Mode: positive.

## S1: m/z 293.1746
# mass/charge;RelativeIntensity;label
81.0701;27;C6H9+
131.0856;21;C10H11+
211.1482;29;C16H19+ loss of CH6O4
229.1590;33;C16H21O+ loss of CH2O2 + H2O
239.1432;29;C17H19O+ loss of 3 H2O
247.1693;21;C16H23O2+ loss of CH2O2
257.1536;70;C17H21O2+ loss of 2 H2O
275.1642;100;C17H23O3+ loss of H2O
275.1999;22;
293.1743;33;C17H25O4+ (precursor)
Annotation: The ion is C17H25O4+. (p = 0.99). RT 3.8 min.

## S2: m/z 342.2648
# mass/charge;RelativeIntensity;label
60.0813;11;C3H10N+
81.0701;4;C6H9+
85.0286;100;C4H5O2+
95.0856;4;
121.1013;4;C9H13+
163.1483;7;C12H19+
181.1590;4;
249.1853;4;C16H25O2+ loss of C3H11NO2
283.1902;11;C16H27O4+ loss of C3H9N
342.2643;48;C19H36NO4+ (precursor)
Annotation: acylcarnitine; CAR 12:1; C19H35NO4; [M+H]+. Double-bond position and branching are not determined. RT 4.3 min.

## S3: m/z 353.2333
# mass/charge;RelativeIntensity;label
81.0701;100;C6H9+
85.0286;94;
93.0700;80;C7H9+
95.0857;90;C7H11+
107.0857;77;C8H11+
109.1013;75;C8H13+
133.1013;79;C10H13+
299.2001;83;C20H27O2+ loss of 3 H2O
317.2112;86;C20H29O3+ loss of 2 H2O
353.2347;71;C20H33O5+ (precursor)
Annotation: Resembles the [M+H-H2O]+ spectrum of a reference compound (CC1CCC2(CO)C(C(=O)O)=CCCC2C1(C)CCC(CO)CCO, m/z 337.2373); the precursor differs by +O. Ion formula C20H33O5+. Treat the relationship as a lead only. RT 4.2 min.

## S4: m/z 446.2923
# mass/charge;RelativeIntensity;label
76.0396;50;C2H6NO2+
95.0856;32;C7H11+
97.0649;36;
145.1013;57;C11H13+
209.1165;34;
307.2413;56;C23H31+
335.2370;89;C24H31O+
353.2480;100;C24H33O2+ loss of C2H7NO3
410.2701;35;C26H36NO3+ loss of 2 H2O
428.2801;84;C26H38NO4+ loss of H2O
Annotation: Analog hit: glycohyocholic acid | CC(CCC(=O)NCC(=O)O)C1CCC2C3C(O)C(O)C4CC(O)CCC4(C)C3CCC12C | [M+H-H2O]+ | delta -2.0157 | -H2. Ion formula C26H40NO5+. The formula is firmer than the structure. RT 4.0 min.

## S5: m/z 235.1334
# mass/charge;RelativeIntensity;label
81.0701;55;C6H9+
119.0856;38;C9H11+
121.0648;53;C8H9O+
133.1012;35;C10H13+
171.1170;42;C13H15+ loss of CH2O2 + H2O
175.1120;36;C12H15O+ loss of C2H4O2
189.1274;45;C13H17O+ loss of CH2O2
193.1222;37;
217.1227;100;C14H17O2+ loss of H2O
235.1330;78;C14H19O3+ (precursor)
Annotation: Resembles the [M+H]+ spectrum of parthenolide (C=C1C(=O)OC2C1CCC(C)=CCCC1(C)OC21, m/z 249.1485); the precursor differs by -CH2. That gives C14H18O3 ([M+H]+). The link is tentative. RT 4.0 min.

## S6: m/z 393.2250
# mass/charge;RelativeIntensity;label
81.0701;7;C6H9+
95.0857;8;C7H11+
133.1013;5;C10H13+
145.1012;5;C11H13+
149.0236;6;C8H5O3+
225.1100;17;C10H18NaO4+
261.1465;8;C14H22NaO3+
357.2069;6;
375.2130;6;C20H32NaO5+ loss of H2O
393.2256;100;C20H34NaO6+ (precursor)
Annotation: Ion C20H34NaO6+, likely [M+Na]+ of C20H34O6; structure open. (p = 0.94). RT 4.2 min.

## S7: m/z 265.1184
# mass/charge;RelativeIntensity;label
83.0606;5;C4H7N2+
84.0446;20;C4H6NO+
91.0544;15;C7H7+ benzyl/tropylium
101.0711;3;C4H9N2O+
129.0659;13;C5H9N2O2+
130.0500;100;C5H8NO3+ (piece *C(CCC(N)=O)C(=O)O)
131.0534;3;
136.0759;15;C8H10NO+ (piece *NC(=O)Cc1ccccc1)
147.0766;11;C5H11N2O3+ (piece *NC(CCC(N)=O)C(=O)O)
248.0918;2;C13H14NO4+ loss of NH3
Annotation: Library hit: Phenylacetylglutamine; C13H16N2O4; [M+H]+; c1(CC(=O)NC(CCC(N)=O)C(=O)O)ccccc1. Class: Organic acids and derivatives / Carboxylic acids and derivatives. RT 4.8 min.

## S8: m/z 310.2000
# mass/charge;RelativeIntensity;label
81.0701;10;C6H9+
85.0286;100;C4H5O2+
93.0700;10;C7H9+
95.0855;8;C7H11+
121.1012;14;C9H13+
131.0854;7;C10H11+
209.1178;10;C12H17O3+
251.1275;8;C14H19O4+ loss of C3H9N
273.1841;9;
310.2007;34;C17H28NO4+ (precursor)
Annotation: acylcarnitine; CAR 10:3; C17H27NO4; [M+H]+. Double-bond position and branching are not determined. RT 4.6 min.

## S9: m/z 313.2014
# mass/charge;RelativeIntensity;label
81.0701;48;C6H9+
85.0286;96;C4H5O2+
95.0857;46;C7H11+
133.1013;50;C10H13+
147.1170;44;C11H15+
217.1591;51;
231.1745;66;C16H23O+ loss of CH6O4
249.1853;49;
259.1693;100;C17H23O2+ loss of 3 H2O
277.1799;83;C17H25O3+ loss of 2 H2O
Annotation: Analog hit: FA 18:2;O3 | [M+H-H2O]+ | delta +1.9793 | +O -CH2. Ion formula C17H29O5+. The link is tentative. RT 4.4 min.

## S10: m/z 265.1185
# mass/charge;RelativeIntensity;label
81.0702;4;
83.0606;4;C4H7N2+
84.0446;19;C4H6NO+
91.0543;16;C7H7+ benzyl/tropylium
101.0711;4;C4H9N2O+
129.0659;13;C5H9N2O2+
130.0500;100;C5H8NO3+ (piece *C(CCC(N)=O)C(=O)O)
136.0759;16;C8H10NO+ (piece *NC(=O)Cc1ccccc1)
147.0765;12;C5H11N2O3+ (piece *NC(CCC(N)=O)C(=O)O)
247.1695;5;
Annotation: Putatively Phenylacetylglutamine (C13H16N2O4, [M+H]+): NC(=O)CCC(NC(=O)Cc1ccccc1)C(=O)O. Class: Organic acids and derivatives / Carboxylic acids and derivatives. RT 4.1 min.

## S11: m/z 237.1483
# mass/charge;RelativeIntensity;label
93.0700;18;C7H9+
95.0856;17;C7H11+
107.0856;18;C8H11+
135.0807;16;C9H11O+
150.0076;24;
173.1328;18;C13H17+ loss of CH2O2 + H2O
191.1433;25;C13H19O+ loss of CH2O2
195.1018;100;C11H15O3+ loss of C3H6
219.1384;38;C14H19O2+ loss of H2O
237.1486;28;C14H21O3+ (precursor)
Annotation: Ion C14H21O3+, likely [M+H]+ of C14H20O3; structure open. (p = 0.71). RT 4.2 min.

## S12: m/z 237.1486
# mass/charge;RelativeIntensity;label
81.0701;29;C6H9+
91.0543;50;C7H7+
93.0700;38;C7H9+
95.0857;40;C7H11+
107.0857;35;C8H11+
149.0600;29;C9H9O2+ loss of C5H12O
150.0077;35;
191.1431;31;C13H19O+ loss of CH2O2
195.1381;60;C12H19O2+ loss of C2H2O
237.1486;100;C14H21O3+ (precursor)
Annotation: The ion is C14H21O3+. (p = 1.00). RT 4.4 min.

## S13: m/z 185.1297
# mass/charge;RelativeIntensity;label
83.0858;17;C6H11+
84.9599;29;
98.0602;6;C5H8NO+ loss of C4H9NO
102.9703;6;
109.0650;13;C7H9O+ loss of C2H8N2O
125.1074;25;C7H13N2+ loss of C2H4O2
126.0915;100;C7H12NO+ loss of C2H5NO
143.1180;12;C7H15N2O+ loss of C2H2O
162.0076;7;
185.1290;22;C9H17N2O2+ (precursor)
Annotation: Ion C9H17N2O2+, likely [M+H]+ of C9H16N2O2; structure open. (p = 0.92). RT 4.5 min.
Structure candidates for C9H16N2O2 [M+H]+, most likely first: 49% N-[3-(2-oxopyrrolidin-1-yl)propyl]acetamide, CC(=O)NCCCN1CCCC1=O | 51% not listed

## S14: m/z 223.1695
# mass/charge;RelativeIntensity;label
67.0546;43;C5H7+
81.0701;44;C6H9+
93.0700;100;C7H9+
95.0856;60;C7H11+
107.0857;62;C8H11+
113.9638;43;
121.1013;63;C9H13+
149.0965;43;C10H13O+ loss of C4H10O
163.1483;99;C12H19+ loss of C2H4O2
223.1694;51;C14H23O2+ (precursor)
Annotation: The ion is C14H23O2+. (p = 1.00). RT 4.6 min.

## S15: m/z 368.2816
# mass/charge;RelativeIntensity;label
60.0813;15;C3H10N+
69.0702;3;
81.0701;6;C6H9+
85.0286;100;C4H5O2+
95.0856;4;C7H11+
109.1013;4;C8H13+
123.1169;4;
144.1021;4;
189.1640;6;C14H21+
368.2802;41;C21H38NO4+ (precursor)
Annotation: CAR 14:2, C21H37NO4, [M+H]+; acylcarnitine by its class-specific fragments. RT 4.7 min.

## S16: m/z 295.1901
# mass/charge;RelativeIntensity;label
119.0857;22;C9H11+
133.1012;21;C10H13+
161.0963;36;C11H13O+
217.1589;56;C15H21O+ loss of C2H6O3
231.1746;54;C16H23O+ loss of CH2O2 + H2O
235.1696;31;
241.1588;21;C17H21O+ loss of 3 H2O
249.1852;23;C16H25O2+ loss of CH2O2
259.1692;100;C17H23O2+ loss of 2 H2O
277.1797;37;C17H25O3+ loss of H2O
Annotation: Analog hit: Isolactarorufin | CC1(C)CC2C(C1)C(C)(O)C13CC1(COC3=O)C2O | [M+H]+ | delta +28.0313 | +C2H4. Formula C17H26O4, [M+H]+. Treat the relationship as a lead only. RT 4.3 min.

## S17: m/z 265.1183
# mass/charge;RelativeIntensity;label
81.0701;4;
83.0606;4;C4H7N2+
84.0446;20;C4H6NO+
91.0543;17;C7H7+
129.0659;12;C5H9N2O2+
130.0500;100;C5H8NO3+
136.0758;16;C8H10NO+
147.0765;12;C5H11N2O3+
151.1120;4;
247.1693;7;
Annotation: Tentative: Phenylacetylglutamine (C13H16N2O4, [M+H]+), NC(=O)CCC(NC(=O)Cc1ccccc1)C(=O)O, or a close isomer. RT 3.9 min.

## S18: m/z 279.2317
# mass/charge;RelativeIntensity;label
67.0546;66;C5H7+
81.0701;100;C6H9+
93.0700;43;C7H9+
95.0856;90;C7H11+
107.0857;34;C8H11+
109.1013;48;C8H13+
121.1013;41;C9H13+
135.1169;26;C10H15+
261.1850;43;
279.2317;72;C18H31O2+ (precursor)
Annotation: The ion is C18H31O2+. Likely class: Fatty Acyls. (p = 1.00). RT 4.2 min.

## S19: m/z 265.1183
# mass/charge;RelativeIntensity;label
83.0606;4;C4H7N2+
84.0446;19;C4H6NO+
91.0544;15;C7H7+ benzyl/tropylium
101.0711;4;C4H9N2O+
129.0659;13;C5H9N2O2+
130.0500;100;C5H8NO3+ (piece *C(CCC(N)=O)C(=O)O)
131.0537;2;
136.0759;16;C8H10NO+ (piece *NC(=O)Cc1ccccc1)
147.0766;12;C5H11N2O3+ (piece *NC(CCC(N)=O)C(=O)O)
265.1199;2;C13H17N2O4+ (precursor)
Annotation: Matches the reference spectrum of Phenylacetylglutamine. Formula C13H16N2O4, ion [M+H]+, structure C(CC(N)=O)C(NC(=O)Cc1ccccc1)C(=O)O. Compound class: Organic acids and derivatives > Carboxylic acids and derivatives. RT 4.6 min.

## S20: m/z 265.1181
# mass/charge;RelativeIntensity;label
83.0606;4;C4H7N2+
84.0446;19;C4H6NO+
91.0543;15;C7H7+ benzyl/tropylium
101.0711;4;C4H9N2O+
129.0659;13;C5H9N2O2+
130.0500;100;C5H8NO3+ (piece *C(CCC(N)=O)C(=O)O)
136.0759;16;C8H10NO+ (piece *NC(=O)Cc1ccccc1)
147.0765;12;C5H11N2O3+ (piece *NC(CCC(N)=O)C(=O)O)
191.1431;3;
237.1488;7;
Annotation: Level 2: Phenylacetylglutamine | C13H16N2O4 | [M+H]+ | O=C(Cc1ccccc1)NC(CCC(N)=O)C(=O)O. Class: Organic acids and derivatives > Carboxylic acids and derivatives. RT 4.4 min.

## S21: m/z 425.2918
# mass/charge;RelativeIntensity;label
57.0340;94;C3H5O+
59.0497;46;C3H7O+
81.0701;100;C6H9+
93.0700;41;C7H9+
95.0855;56;C7H11+
99.0805;90;C6H11O+
107.0857;41;C8H11+
109.1012;41;C8H13+
133.1010;43;C10H13+
157.1223;36;C9H17O2+
Annotation: Ion C24H41O6+, likely [M+H]+ of C24H40O6; structure open. (p = 0.75). RT 4.5 min.
Structure candidates for C24H40O6 [M+H]+, most likely first: 23% muqubilone, CC(=O)CCCC(C)(C)C(=O)CCC(C)=CCCC1(C)CCC(C(C)C(=O)O)OO1 | 4% CCC1C(CCCCCCC2(C)CC(C)(CC(=O)O)OO2)C2C(O)C(O)C=C(C)C12 | 73% not listed

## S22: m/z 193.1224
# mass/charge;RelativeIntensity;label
91.0543;24;C7H7+
105.0337;9;C7H5O+ loss of C5H12O
105.0700;38;C8H9+ loss of C4H8O2
119.0857;25;C9H11+ loss of C3H6O2
131.0856;9;C10H11+ loss of C2H6O2
133.0650;14;C9H9O+ loss of C3H8O
133.1013;100;C10H13+ loss of C2H4O2
147.1170;27;C11H15+ loss of CH2O2
175.1120;19;C12H15O+ loss of H2O
193.1225;17;C12H17O2+ (precursor)
Annotation: The ion is C12H17O2+. (p = 1.00). RT 4.1 min.

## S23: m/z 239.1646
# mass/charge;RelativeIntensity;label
81.0701;51;C6H9+
89.0598;46;
95.0856;75;C7H11+
109.1013;44;C8H13+
119.0856;45;C9H11+
133.1013;51;C10H13+
161.1331;45;C12H17+ loss of C2H6O3
175.1484;64;C13H19+ loss of CH2O2 + H2O
193.1589;62;C13H21O+ loss of CH2O2
221.1540;100;C14H21O2+ loss of H2O
Annotation: The ion is C14H23O3+. (p = 1.00). RT 4.6 min.

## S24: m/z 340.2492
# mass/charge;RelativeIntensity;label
60.0813;15;C3H10N+
81.0701;5;C6H9+
85.0286;100;C4H5O2+
95.0856;5;C7H11+
119.0856;4;C9H11+
133.1012;5;C10H13+
161.1326;13;C12H17+
179.1432;9;C12H19O+
281.1743;13;C16H25O4+ loss of C3H9N
340.2486;83;C19H34NO4+ (precursor)
Annotation: acylcarnitine; CAR 12:2; C19H33NO4; [M+H]+. The chain is known only by its carbons and double bonds. RT 4.0 min.

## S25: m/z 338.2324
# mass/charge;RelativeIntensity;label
60.0813;25;C3H10N+
85.0286;100;C4H5O2+
93.0700;14;C7H9+
105.0700;8;C8H9+
133.1013;45;C10H13+
135.1169;32;C10H15+
157.0498;12;C7H9O4+
159.1171;15;C12H15+
177.1276;8;C12H17O+
338.2326;91;C19H32NO4+ (precursor)
Annotation: Fragments are those of a acylcarnitine. Mass fits CAR 12:3, C19H31NO4, as [M+H]+. RT 3.9 min.

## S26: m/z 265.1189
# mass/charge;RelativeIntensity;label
83.0606;5;C4H7N2+
84.0446;20;C4H6NO+
91.0543;17;C7H7+
101.0710;4;C4H9N2O+
129.0659;13;C5H9N2O2+
130.0500;100;C5H8NO3+
136.0758;16;C8H10NO+
147.0765;12;C5H11N2O3+
151.0755;13;
247.1694;6;
Annotation: Tentative: Phenylacetylglutamine (C13H16N2O4, [M+H]+), OC(=O)C(CCC(N)=O)NC(=O)Cc1ccccc1, or a close isomer. RT 3.7 min.

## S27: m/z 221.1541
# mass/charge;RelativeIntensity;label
81.0702;13;C6H9+
105.0337;100;C7H5O+
105.0700;18;C8H9+
119.0857;21;C9H11+
133.1013;12;C10H13+ loss of C4H8O2
161.1327;35;C12H17+ loss of C2H4O2
175.1484;14;C13H19+ loss of CH2O2
185.1327;13;C14H17+ loss of 2 H2O
203.1434;18;C14H19O+ loss of H2O
221.1540;29;C14H21O2+ (precursor)
Annotation: The ion is C14H21O2+. May be an in-source fragment. (p = 1.00). RT 3.9 min.

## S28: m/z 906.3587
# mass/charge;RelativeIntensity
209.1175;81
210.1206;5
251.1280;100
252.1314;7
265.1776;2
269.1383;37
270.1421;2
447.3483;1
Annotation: No confident match or formula. RT 3.9 min.

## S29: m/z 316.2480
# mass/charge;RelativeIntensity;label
60.0813;10;C3H10N+
71.0859;4;C5H11+
81.0701;2;C6H9+
85.0286;100;C4H5O2+
85.1013;3;C6H13+
86.0319;3;
137.1326;5;
144.1019;2;C7H14NO2+
257.1748;13;C14H25O4+ loss of C3H9N
316.2483;40;C17H34NO4+ (precursor)
Annotation: Lipid CAR 10:0 (C17H33NO4, [M+H]+), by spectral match. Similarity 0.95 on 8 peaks. RT 3.8 min.

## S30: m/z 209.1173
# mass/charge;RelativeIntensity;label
57.0704;10;C4H9+
84.9599;8;
121.0285;3;C7H5O2+ loss of C5H12O
135.0441;18;C8H7O2+ loss of C4H10O
139.0391;30;C7H7O3+ loss of C5H10
143.9968;2;
149.0601;2;C9H9O2+ loss of C3H8O
153.0548;46;C8H9O3+ loss of C4H8
191.1068;2;C12H15O2+ loss of H2O
209.1174;100;C12H17O3+ (precursor)
Annotation: The ion is C12H17O3+. (p = 1.00). RT 4.6 min.

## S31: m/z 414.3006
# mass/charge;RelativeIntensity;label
76.0396;52;C2H6NO2+
107.0856;18;C8H11+
135.1168;16;C10H15+
147.1170;17;C11H15+
158.0814;26;C7H12NO3+
201.1639;28;C15H21+
215.1797;26;C16H23+
321.2577;36;C24H33+ loss of C2H7NO3
339.2687;44;C24H35O+ loss of C2H5NO2
414.3007;100;C26H40NO3+ (precursor)
Annotation: The ion is C26H40NO3+. Likely class: Steroids and steroid derivatives. (p = 1.00). RT 4.1 min.

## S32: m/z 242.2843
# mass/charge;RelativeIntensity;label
57.0705;42;C4H9+
69.0704;4;C5H9+
71.0859;33;C5H11+
81.0702;4;
85.1014;21;C6H13+
93.0700;4;
95.0856;4;
119.0857;3;
130.0504;4;
242.2845;100;C16H36N+ (precursor)
Annotation: The ion is C16H36N+. Likely class: Organonitrogen compounds. (p = 1.00). RT 4.7 min.

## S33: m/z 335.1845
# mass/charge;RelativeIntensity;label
123.0805;45;C8H11O+
191.1068;55;C12H15O2+
203.1067;53;C13H15O2+
253.1587;46;C18H21O+ loss of CH6O4
271.1692;84;C18H23O2+ loss of CH2O2 + H2O
281.1534;52;C19H21O2+ loss of 3 H2O
289.1795;49;C18H25O3+ loss of CH2O2
299.1637;100;C19H23O3+ loss of 2 H2O
317.1745;81;C19H25O4+ loss of H2O
335.1836;60;C19H27O5+ (precursor)
Annotation: The ion is C19H27O5+. (p = 0.95). RT 3.8 min.

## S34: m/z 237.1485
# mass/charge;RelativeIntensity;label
81.0701;5;C6H9+
95.0856;8;C7H11+
109.1013;7;C8H13+
121.1012;4;C9H13+
135.0804;11;C9H11O+
181.0860;5;C10H13O3+ loss of C4H8
191.1431;9;C13H19O+ loss of CH2O2
193.1588;6;C13H21O+ loss of CO2
195.1380;63;C12H19O2+ loss of C2H2O
237.1487;100;C14H21O3+ (precursor)
Annotation: The ion is C14H21O3+. (p = 1.00). RT 3.7 min.

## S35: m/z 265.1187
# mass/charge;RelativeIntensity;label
81.0702;2;
83.0606;4;C4H7N2+
84.0446;20;C4H6NO+
91.0544;16;C7H7+ benzyl/tropylium
95.0857;2;
101.0711;4;C4H9N2O+
129.0659;13;C5H9N2O2+
130.0501;100;C5H8NO3+ (piece *C(CCC(N)=O)C(=O)O)
136.0759;16;C8H10NO+ (piece *NC(=O)Cc1ccccc1)
147.0766;12;C5H11N2O3+ (piece *NC(CCC(N)=O)C(=O)O)
Annotation: Phenylacetylglutamine, C13H16N2O4, [M+H]+, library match (level 2). SMILES NC(=O)CCC(NC(=O)Cc1ccccc1)C(=O)O. Belongs to Organic acids and derivatives / Carboxylic acids and derivatives. RT 4.3 min.

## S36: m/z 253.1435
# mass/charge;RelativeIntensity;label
81.0701;19;C6H9+
119.0856;19;C9H11+
147.1169;29;C11H15+
171.1170;40;C13H15+ loss of CH6O4
175.1119;23;C12H15O+ loss of C2H6O3
189.1275;63;C13H17O+ loss of CH2O2 + H2O
199.1118;25;C14H15O+ loss of 3 H2O
207.1382;92;C13H19O2+ loss of CH2O2
217.1227;100;C14H17O2+ loss of 2 H2O
235.1330;65;C14H19O3+ loss of H2O
Annotation: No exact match. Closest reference: a known compound, CC1C(=O)OC2C1CCC1(C)C(=O)C(=O)C(O)C(C)C21 ([M+H]+ 281.1384), shifted by -27.9949 (-CO). Likely C14H20O4, observed as [M+H]+. The link is tentative. RT 3.8 min.

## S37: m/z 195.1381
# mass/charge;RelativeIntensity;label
79.0545;48;C6H7+
81.0701;16;C6H9+
93.0700;75;C7H9+
107.0856;26;C8H11+ loss of C4H8O2
121.0285;20;
121.0649;23;C8H9O+ loss of C4H10O
135.0806;15;C9H11O+ loss of C3H8O
135.1169;100;C10H15+ loss of C2H4O2
149.1326;17;C11H17+ loss of CH2O2
177.1275;27;C12H17O+ loss of H2O
Annotation: The ion is C12H19O2+. (p = 1.00). RT 4.4 min.

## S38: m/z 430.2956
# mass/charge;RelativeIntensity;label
76.0396;67;C2H6NO2+
158.0815;41;C7H12NO3+
163.1120;47;C11H15O+
177.1276;34;C12H17O+
213.1639;26;C16H21+
219.1747;46;C15H23O+
319.2422;27;C24H31+
337.2527;72;C24H33O+ loss of C2H7NO3
412.2852;100;C26H38NO3+ loss of H2O
430.2957;39;C26H40NO4+ (precursor)
Annotation: The ion is C26H40NO4+. (p = 1.00). RT 4.3 min.

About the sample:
Source: Homo sapiens
Mass spectrometer: Q Exactive
Preparation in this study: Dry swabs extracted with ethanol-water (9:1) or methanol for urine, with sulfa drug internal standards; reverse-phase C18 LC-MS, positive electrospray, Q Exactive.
Extract: methanol
Material: urine
Method: C18 positive ESI, Q Exactive
Clinical group: healthy
Dataset: Amerindians UrbanizationGradient
